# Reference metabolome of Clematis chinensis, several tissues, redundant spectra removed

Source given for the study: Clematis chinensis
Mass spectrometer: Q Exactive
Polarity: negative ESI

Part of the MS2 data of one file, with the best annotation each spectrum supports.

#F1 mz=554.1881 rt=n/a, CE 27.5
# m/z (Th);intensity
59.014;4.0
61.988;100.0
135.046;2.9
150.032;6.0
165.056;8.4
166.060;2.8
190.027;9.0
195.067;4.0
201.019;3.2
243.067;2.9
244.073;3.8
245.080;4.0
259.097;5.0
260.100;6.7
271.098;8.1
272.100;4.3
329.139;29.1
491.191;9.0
Unassigned.

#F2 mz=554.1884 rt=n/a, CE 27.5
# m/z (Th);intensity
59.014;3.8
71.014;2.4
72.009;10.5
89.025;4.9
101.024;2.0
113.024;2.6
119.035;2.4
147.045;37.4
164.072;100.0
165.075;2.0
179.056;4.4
C25H32NO13- fits the precursor and fragments; [M-H]- of C25H33NO13. Structure not assigned.
Annotated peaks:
m/z 72.009 C2H2NO2-
m/z 89.025 C3H5O3-
m/z 147.045 C9H7O2-
m/z 164.072 C9H10NO2-
m/z 179.056 C6H11O6-

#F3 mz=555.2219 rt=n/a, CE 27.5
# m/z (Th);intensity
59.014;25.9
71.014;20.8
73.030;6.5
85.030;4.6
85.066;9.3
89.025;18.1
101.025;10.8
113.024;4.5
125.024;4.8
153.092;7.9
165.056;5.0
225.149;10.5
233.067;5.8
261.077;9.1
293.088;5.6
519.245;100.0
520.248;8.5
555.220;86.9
Likely formula C24H40O12 ([M+Cl]-, ion C24H40ClO12-). (p = 0.96).
Annotated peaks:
m/z 59.014 C2H3O2-
m/z 71.014 C3H3O2-
m/z 73.030 C3H5O2-
m/z 85.030 C4H5O2-
m/z 85.066 C5H9O-
m/z 89.025 C3H5O3-
m/z 101.025 C4H5O3-
m/z 113.024 C5H5O3-
m/z 125.024 C6H5O3-
m/z 153.092 C9H13O2-
m/z 165.056 C9H9O3-
m/z 225.149 C13H21O3-
m/z 233.067 C9H13O7-
m/z 261.077 C14H13O5-
m/z 293.088 C11H17O9-
m/z 519.245 C24H39O12- (loss of HCl)
m/z 555.220 C24H40ClO12- (precursor)

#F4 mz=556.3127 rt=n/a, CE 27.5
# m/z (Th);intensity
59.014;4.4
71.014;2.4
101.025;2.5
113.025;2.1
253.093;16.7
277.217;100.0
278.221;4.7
Formula only (level 4): ion C28H46NO10-; adduct uncertain.
Annotated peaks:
m/z 59.014 C2H3O2-
m/z 253.093 C9H17O8-
m/z 277.217 C18H29O2-

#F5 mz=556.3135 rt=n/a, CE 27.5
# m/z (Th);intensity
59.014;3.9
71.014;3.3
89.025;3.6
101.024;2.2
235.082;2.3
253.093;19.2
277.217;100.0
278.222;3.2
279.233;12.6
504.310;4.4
Unknown.

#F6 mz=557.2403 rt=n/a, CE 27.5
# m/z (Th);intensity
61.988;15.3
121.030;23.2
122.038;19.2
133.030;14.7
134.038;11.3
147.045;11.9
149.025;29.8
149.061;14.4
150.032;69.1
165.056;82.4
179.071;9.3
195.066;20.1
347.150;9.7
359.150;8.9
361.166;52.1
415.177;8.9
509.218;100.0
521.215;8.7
Composition C30H37O10-; not identified further. (p = 0.99).
Annotated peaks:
m/z 121.030 C7H5O2-
m/z 122.038 C7H6O2-•
m/z 133.030 C8H5O2-
m/z 134.038 C8H6O2-•
m/z 147.045 C9H7O2-
m/z 149.025 C8H5O3-
m/z 149.061 C9H9O2-
m/z 150.032 C8H6O3-•
m/z 165.056 C9H9O3-
m/z 179.071 C10H11O3-
m/z 195.066 C10H11O4-
m/z 347.150 C19H23O6-
m/z 359.150 C20H23O6- (loss of C10H14O4)
m/z 361.166 C20H25O6- (loss of C10H12O4)
m/z 415.177 C23H27O7- (loss of C7H10O3)
m/z 509.218 C29H33O8- (loss of CH4O2)

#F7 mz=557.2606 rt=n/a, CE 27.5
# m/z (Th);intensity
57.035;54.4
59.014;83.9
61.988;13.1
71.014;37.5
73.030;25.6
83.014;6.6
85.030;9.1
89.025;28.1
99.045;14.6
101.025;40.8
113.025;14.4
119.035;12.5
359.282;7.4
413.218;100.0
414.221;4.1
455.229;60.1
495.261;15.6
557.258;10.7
Composition C27H41O12-; not identified further. (p = 0.99).
Annotated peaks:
m/z 57.035 C3H5O-
m/z 59.014 C2H3O2-
m/z 71.014 C3H3O2-
m/z 73.030 C3H5O2-
m/z 83.014 C4H3O2-
m/z 85.030 C4H5O2-
m/z 89.025 C3H5O3-
m/z 99.045 C5H7O2-
m/z 101.025 C4H5O3-
m/z 113.025 C5H5O3-
m/z 119.035 C4H7O4-
m/z 413.218 C21H33O8- (loss of C6H8O4)
m/z 455.229 C23H35O9- (loss of C4H6O3)
m/z 495.261 C26H39O9- (loss of CH2O3)
m/z 557.258 C27H41O12- (precursor)

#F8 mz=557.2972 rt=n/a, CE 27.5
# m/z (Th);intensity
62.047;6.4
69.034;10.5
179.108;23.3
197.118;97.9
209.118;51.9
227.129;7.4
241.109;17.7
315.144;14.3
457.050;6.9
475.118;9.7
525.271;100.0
Likely formula C28H46O11 ([M-H]-, ion C28H45O11-). (p = 0.92).
Annotated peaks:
m/z 69.034 C4H5O-
m/z 179.108 C11H15O2-
m/z 197.118 C11H17O3-
m/z 209.118 C12H17O3-
m/z 227.129 C12H19O4-
m/z 241.109 C12H17O5-
m/z 315.144 C15H23O7-
m/z 525.271 C27H41O10- (loss of CH4O)

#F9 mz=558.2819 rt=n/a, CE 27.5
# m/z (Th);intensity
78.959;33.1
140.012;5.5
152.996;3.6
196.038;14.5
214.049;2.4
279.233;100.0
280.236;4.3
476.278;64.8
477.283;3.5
Unknown.

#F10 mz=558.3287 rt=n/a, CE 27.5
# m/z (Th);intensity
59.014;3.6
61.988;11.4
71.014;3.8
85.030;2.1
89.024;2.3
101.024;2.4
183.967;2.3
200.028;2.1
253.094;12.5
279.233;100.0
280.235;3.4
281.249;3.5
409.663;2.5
No annotation.

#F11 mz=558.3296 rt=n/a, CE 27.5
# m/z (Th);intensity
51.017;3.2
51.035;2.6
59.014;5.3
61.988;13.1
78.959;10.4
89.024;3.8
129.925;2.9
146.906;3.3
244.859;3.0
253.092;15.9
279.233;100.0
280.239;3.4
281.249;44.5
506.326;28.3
No confident match or formula.

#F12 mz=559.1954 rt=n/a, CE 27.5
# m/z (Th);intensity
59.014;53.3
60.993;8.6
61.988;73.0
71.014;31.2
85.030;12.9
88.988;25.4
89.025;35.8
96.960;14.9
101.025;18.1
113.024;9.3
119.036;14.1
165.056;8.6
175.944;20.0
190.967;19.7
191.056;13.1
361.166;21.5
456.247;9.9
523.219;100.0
Composition C26H36ClO11-; not identified further. (p = 0.99).
Annotated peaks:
m/z 59.014 C2H3O2-
m/z 60.993 CHO3-
m/z 71.014 C3H3O2-
m/z 85.030 C4H5O2-
m/z 88.988 C2HO4-
m/z 89.025 C3H5O3-
m/z 101.025 C4H5O3-
m/z 113.024 C5H5O3-
m/z 119.036 C4H7O4-
m/z 165.056 C9H9O3-
m/z 191.056 C7H11O6-
m/z 361.166 C20H25O6- (loss of C6H11ClO5)
m/z 523.219 C26H35O11- (loss of HCl)

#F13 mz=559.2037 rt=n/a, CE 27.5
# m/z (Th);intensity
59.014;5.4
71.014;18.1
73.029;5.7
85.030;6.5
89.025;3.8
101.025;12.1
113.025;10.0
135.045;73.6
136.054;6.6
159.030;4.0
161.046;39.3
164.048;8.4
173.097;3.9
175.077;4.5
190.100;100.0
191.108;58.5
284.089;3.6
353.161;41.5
Composition C25H35O14-; not identified further. (p = 0.99).
Annotated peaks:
m/z 59.014 C2H3O2-
m/z 71.014 C3H3O2-
m/z 73.029 C3H5O2-
m/z 85.030 C4H5O2-
m/z 101.025 C4H5O3-
m/z 113.025 C5H5O3-
m/z 135.045 C8H7O2-
m/z 159.030 C6H7O5-
m/z 161.046 C6H9O5-
m/z 175.077 C11H11O2-
m/z 190.100 C12H14O2-•
m/z 191.108 C12H15O2-
m/z 353.161 C18H25O7-

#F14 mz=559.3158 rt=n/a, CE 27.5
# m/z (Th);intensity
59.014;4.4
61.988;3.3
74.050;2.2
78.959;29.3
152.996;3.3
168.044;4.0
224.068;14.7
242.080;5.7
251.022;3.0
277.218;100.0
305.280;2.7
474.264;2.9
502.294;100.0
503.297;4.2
Unassigned.

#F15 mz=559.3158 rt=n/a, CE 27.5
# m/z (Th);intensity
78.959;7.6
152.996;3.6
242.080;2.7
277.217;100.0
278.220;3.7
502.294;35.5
No confident match or formula.

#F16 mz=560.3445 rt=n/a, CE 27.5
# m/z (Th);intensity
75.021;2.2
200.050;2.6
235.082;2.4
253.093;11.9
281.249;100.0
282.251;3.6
Unassigned.

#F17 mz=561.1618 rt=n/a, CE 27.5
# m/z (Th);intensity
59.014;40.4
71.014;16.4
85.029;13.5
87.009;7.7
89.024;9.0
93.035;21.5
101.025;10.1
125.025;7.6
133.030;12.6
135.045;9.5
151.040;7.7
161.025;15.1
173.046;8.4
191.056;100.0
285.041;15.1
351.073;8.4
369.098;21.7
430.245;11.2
Composition C27H29O13-; not identified further. (p = 0.99).
Annotated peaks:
m/z 59.014 C2H3O2-
m/z 71.014 C3H3O2-
m/z 85.029 C4H5O2-
m/z 87.009 C3H3O3-
m/z 89.024 C3H5O3-
m/z 93.035 C6H5O-
m/z 101.025 C4H5O3-
m/z 125.025 C6H5O3-
m/z 133.030 C8H5O2-
m/z 135.045 C8H7O2-
m/z 151.040 C8H7O3-
m/z 161.025 C9H5O3-
m/z 173.046 C7H9O5-
m/z 191.056 C7H11O6-
m/z 285.041 C15H9O6-
m/z 351.073 C16H15O9-
m/z 369.098 C20H17O7- (loss of C7H12O6)

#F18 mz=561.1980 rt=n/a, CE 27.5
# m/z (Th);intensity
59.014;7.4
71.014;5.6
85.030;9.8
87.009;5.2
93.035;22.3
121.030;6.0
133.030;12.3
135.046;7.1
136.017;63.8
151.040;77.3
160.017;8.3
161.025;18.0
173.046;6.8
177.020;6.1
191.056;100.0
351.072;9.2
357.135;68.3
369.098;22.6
Likely formula C28H34O12 ([M-H]-, ion C28H33O12-). (p = 0.94).
Annotated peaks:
m/z 59.014 C2H3O2-
m/z 71.014 C3H3O2-
m/z 85.030 C4H5O2-
m/z 87.009 C3H3O3-
m/z 93.035 C6H5O-
m/z 121.030 C7H5O2-
m/z 133.030 C8H5O2-
m/z 135.046 C8H7O2-
m/z 136.017 C7H4O3-•
m/z 151.040 C8H7O3-
m/z 161.025 C9H5O3-
m/z 173.046 C7H9O5-
m/z 177.020 C9H5O4-
m/z 191.056 C7H11O6-
m/z 351.072 C16H15O9-
m/z 357.135 C20H21O6-
m/z 369.098 C20H17O7- (loss of C8H16O5)

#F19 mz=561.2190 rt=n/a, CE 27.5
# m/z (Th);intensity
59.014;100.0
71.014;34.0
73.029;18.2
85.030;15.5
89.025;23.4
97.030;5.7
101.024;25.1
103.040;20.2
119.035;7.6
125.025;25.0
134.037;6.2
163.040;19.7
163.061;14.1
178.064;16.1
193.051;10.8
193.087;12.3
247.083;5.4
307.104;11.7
Composition C25H37O14-; not identified further. (p = 0.98).
Annotated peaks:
m/z 59.014 C2H3O2-
m/z 71.014 C3H3O2-
m/z 73.029 C3H5O2-
m/z 85.030 C4H5O2-
m/z 89.025 C3H5O3-
m/z 97.030 C5H5O2-
m/z 101.024 C4H5O3-
m/z 103.040 C4H7O3-
m/z 119.035 C4H7O4-
m/z 125.025 C6H5O3-
m/z 163.040 C9H7O3-
m/z 163.061 C6H11O5-
m/z 178.064 C10H10O3-•
m/z 193.051 C10H9O4-
m/z 193.087 C11H13O3-
m/z 247.083 C10H15O7-
m/z 307.104 C12H19O9-

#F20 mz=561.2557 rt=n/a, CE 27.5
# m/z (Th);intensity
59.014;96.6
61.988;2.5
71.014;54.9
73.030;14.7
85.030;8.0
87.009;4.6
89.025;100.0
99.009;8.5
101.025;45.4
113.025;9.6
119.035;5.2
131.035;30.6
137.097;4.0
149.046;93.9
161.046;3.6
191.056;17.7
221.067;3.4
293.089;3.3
Composition C26H41O13-; not identified further. (p = 0.99).
Annotated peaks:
m/z 59.014 C2H3O2-
m/z 71.014 C3H3O2-
m/z 73.030 C3H5O2-
m/z 85.030 C4H5O2-
m/z 87.009 C3H3O3-
m/z 89.025 C3H5O3-
m/z 99.009 C4H3O3-
m/z 101.025 C4H5O3-
m/z 113.025 C5H5O3-
m/z 119.035 C4H7O4-
m/z 131.035 C5H7O4-
m/z 137.097 C9H13O-
m/z 149.046 C5H9O5-
m/z 191.056 C7H11O6-
